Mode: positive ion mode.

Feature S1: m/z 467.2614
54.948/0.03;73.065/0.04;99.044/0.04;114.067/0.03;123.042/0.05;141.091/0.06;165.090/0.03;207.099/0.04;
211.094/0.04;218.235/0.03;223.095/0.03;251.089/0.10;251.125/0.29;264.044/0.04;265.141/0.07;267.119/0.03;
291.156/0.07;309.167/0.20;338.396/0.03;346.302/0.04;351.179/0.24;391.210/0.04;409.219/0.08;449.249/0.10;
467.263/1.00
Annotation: Likely formula C23H40O8 ([M+Na]+, ion C23H40NaO8+). (p = 0.93). Eluted at 3.7 min.
Peak formulas, by exact mass: 467.263 = precursor | 409.219 = C20H34NaO7+ loss of C3H6O | 391.210 = C20H32NaO6+ loss of C3H8O2 | 351.179 = C17H28NaO6+ | 309.167 = C15H26NaO5+ | 291.156 = C15H24NaO4+ | 267.119 = C12H20NaO5+ | 265.141 = C13H22NaO4+ | 251.125 = C12H20NaO4+ | 251.089 = C11H16NaO5+ | 223.095 = C12H15O4+ | 211.094 = C9H16NaO4+ | 207.099 = C10H16NaO3+ | 141.091 = C8H13O2+ | 123.042 = C5H8NaO2+ | 99.044 = C5H7O2+ | 73.065 = C4H9O+

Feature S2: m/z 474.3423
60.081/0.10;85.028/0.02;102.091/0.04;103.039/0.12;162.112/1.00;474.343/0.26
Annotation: Formula only (level 4): ion C25H48NO7+; adduct uncertain. Eluted at 4.0 min.
Peak formulas, by exact mass: 474.343 = precursor | 162.112 = C7H16NO3+ | 103.039 = C4H7O3+ | 60.081 = C3H10N+

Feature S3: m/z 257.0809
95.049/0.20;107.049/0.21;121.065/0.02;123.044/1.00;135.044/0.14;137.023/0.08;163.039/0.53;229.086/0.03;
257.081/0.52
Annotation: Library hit: Dihydrodaidzein; C15H12O4; [M+H]+; O=C1c2ccc(O)cc2OCC1c1ccc(O)cc1. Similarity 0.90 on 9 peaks. Eluted at 3.7 min.
Peak formulas, by exact mass: 257.081 = precursor | 229.086 = C14H13O3+ loss of CO | 163.039 = C9H7O3+ (piece *C1COc2cc(O)ccc2C1=O) | 137.023 = C7H5O3+ | 135.044 = C8H7O2+ | 123.044 = C7H7O2+ | 121.065 = C8H9O+ | 107.049 = C7H7O+ | 95.049 = C6H7O+ (piece *c1ccc(O)cc1)

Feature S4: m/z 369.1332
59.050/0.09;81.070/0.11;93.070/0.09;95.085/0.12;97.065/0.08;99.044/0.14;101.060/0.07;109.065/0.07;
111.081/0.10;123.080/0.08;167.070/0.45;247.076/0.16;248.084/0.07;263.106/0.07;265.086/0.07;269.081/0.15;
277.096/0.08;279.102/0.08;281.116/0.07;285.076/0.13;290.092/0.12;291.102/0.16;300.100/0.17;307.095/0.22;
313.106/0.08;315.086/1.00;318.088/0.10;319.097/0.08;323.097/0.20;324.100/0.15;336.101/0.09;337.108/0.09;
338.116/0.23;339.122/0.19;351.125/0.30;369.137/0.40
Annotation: The ion is C21H21O6+. (p = 0.99). Eluted at 3.9 min.
Peak formulas, by exact mass: 369.137 = precursor | 339.122 = C20H19O5+ loss of CH2O | 338.116 = C20H18O5+• | 324.100 = C19H16O5+• | 319.097 = C20H15O4+ loss of CH6O2 | 315.086 = C17H15O6+ loss of C4H6 | 313.106 = C18H17O5+ loss of C3H4O | 307.095 = C19H15O4+ loss of C2H6O2 | 300.100 = C17H16O5+• | 291.102 = C19H15O3+ loss of C2H6O3 | 285.076 = C16H13O5+ loss of C5H8O | 269.081 = C16H13O4+ | 265.086 = C17H13O3+ | 263.106 = C18H15O2+ | 247.076 = C17H11O2+ | 167.070 = C9H11O3+ | 123.080 = C8H11O+ | 111.081 = C7H11O+ | 109.065 = C7H9O+ | 101.060 = C5H9O2+ | 99.044 = C5H7O2+ | 97.065 = C6H9O+ | 95.085 = C7H11+ | 93.070 = C7H9+ | 81.070 = C6H9+ | 59.050 = C3H7O+

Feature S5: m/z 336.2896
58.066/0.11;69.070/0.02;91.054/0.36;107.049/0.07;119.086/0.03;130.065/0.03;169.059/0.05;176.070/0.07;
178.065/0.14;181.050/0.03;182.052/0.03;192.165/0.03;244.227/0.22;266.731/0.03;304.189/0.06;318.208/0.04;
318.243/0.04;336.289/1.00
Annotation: The ion is C21H38NO2+. (p = 0.98). Eluted at 3.7 min.
Peak formulas, by exact mass: 336.289 = precursor | 244.227 = C14H30NO2+ loss of C7H8 | 130.065 = C9H8N+ | 119.086 = C9H11+ | 107.049 = C7H7O+ | 91.054 = C7H7+ | 69.070 = C5H9+ | 58.066 = C3H8N+

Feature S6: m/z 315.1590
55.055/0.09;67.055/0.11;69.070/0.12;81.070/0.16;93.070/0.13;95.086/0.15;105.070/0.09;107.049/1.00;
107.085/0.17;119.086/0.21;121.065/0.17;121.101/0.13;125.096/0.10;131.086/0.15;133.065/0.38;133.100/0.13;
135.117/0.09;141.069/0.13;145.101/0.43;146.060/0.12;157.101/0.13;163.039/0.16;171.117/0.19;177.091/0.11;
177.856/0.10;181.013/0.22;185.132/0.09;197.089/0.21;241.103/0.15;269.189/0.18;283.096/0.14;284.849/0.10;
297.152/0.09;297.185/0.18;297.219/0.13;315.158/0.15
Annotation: The ion is C19H23O4+. (p = 0.99). Eluted at 4.0 min.
Peak formulas, by exact mass: 315.158 = precursor | 185.132 = C14H17+ | 177.091 = C11H13O2+ | 171.117 = C13H15+ | 163.039 = C9H7O3+ | 157.101 = C12H13+ | 145.101 = C11H13+ | 141.069 = C11H9+ | 135.117 = C10H15+ | 133.065 = C9H9O+ | 131.086 = C10H11+ | 125.096 = C8H13O+ | 121.101 = C9H13+ | 121.065 = C8H9O+ | 119.086 = C9H11+ | 107.085 = C8H11+ | 107.049 = C7H7O+ | 105.070 = C8H9+ | 95.086 = C7H11+ | 93.070 = C7H9+ | 81.070 = C6H9+ | 69.070 = C5H9+ | 67.055 = C5H7+ | 55.055 = C4H7+

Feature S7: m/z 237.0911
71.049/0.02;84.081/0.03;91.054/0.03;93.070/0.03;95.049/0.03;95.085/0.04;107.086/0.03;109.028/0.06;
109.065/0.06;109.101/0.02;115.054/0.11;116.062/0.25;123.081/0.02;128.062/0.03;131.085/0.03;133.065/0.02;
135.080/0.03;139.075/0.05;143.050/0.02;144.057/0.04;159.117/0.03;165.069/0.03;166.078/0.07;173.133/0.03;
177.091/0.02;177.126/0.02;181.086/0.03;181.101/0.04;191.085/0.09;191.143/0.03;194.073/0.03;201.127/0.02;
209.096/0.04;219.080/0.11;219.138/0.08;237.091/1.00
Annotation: The ion is best explained as C16H13O2+. Eluted at 3.6 min.
Peak formulas, by exact mass: 237.091 = precursor | 219.080 = C16H11O+ loss of H2O | 209.096 = C15H13O+ loss of CO | 194.073 = C14H10O+• | 191.085 = C15H11+ loss of CH2O2 | 181.101 = C14H13+ loss of C2O2 | 166.078 = C13H10+• | 165.069 = C13H9+ loss of C3H4O2 | 144.057 = C10H8O+• | 143.050 = C10H7O+ loss of C6H6O | 133.065 = C9H9O+ | 128.062 = C10H8+• | 116.062 = C9H8+• | 115.054 = C9H7+ | 109.028 = C6H5O2+ | 95.049 = C6H7O+ | 91.054 = C7H7+ | 71.049 = C4H7O+

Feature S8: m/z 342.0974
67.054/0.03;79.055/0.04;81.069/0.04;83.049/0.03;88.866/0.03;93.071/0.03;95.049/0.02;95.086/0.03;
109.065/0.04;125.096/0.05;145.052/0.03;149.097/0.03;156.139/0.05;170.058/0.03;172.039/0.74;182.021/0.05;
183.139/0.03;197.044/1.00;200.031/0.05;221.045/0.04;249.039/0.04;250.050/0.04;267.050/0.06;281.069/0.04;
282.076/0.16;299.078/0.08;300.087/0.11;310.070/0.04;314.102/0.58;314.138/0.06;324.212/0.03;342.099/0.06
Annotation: Likely formula C18H15NO6 ([M+H]+, ion C18H16NO6+). (p = 0.82). Eluted at 4.0 min.
Peak formulas, by exact mass: 342.099 = precursor | 314.102 = C17H16NO5+ loss of CO | 300.087 = C16H14NO5+ loss of C2H2O | 282.076 = C16H12NO4+ loss of C2H4O2 | 250.050 = C15H8NO3+ loss of C3H8O3 | 249.039 = C12H9O6+ loss of C6H7N | 197.044 = C9H9O5+ | 172.039 = C10H6NO2+

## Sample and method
Source given for the study: environmental samples
Instrument: Q Exactive
Preparation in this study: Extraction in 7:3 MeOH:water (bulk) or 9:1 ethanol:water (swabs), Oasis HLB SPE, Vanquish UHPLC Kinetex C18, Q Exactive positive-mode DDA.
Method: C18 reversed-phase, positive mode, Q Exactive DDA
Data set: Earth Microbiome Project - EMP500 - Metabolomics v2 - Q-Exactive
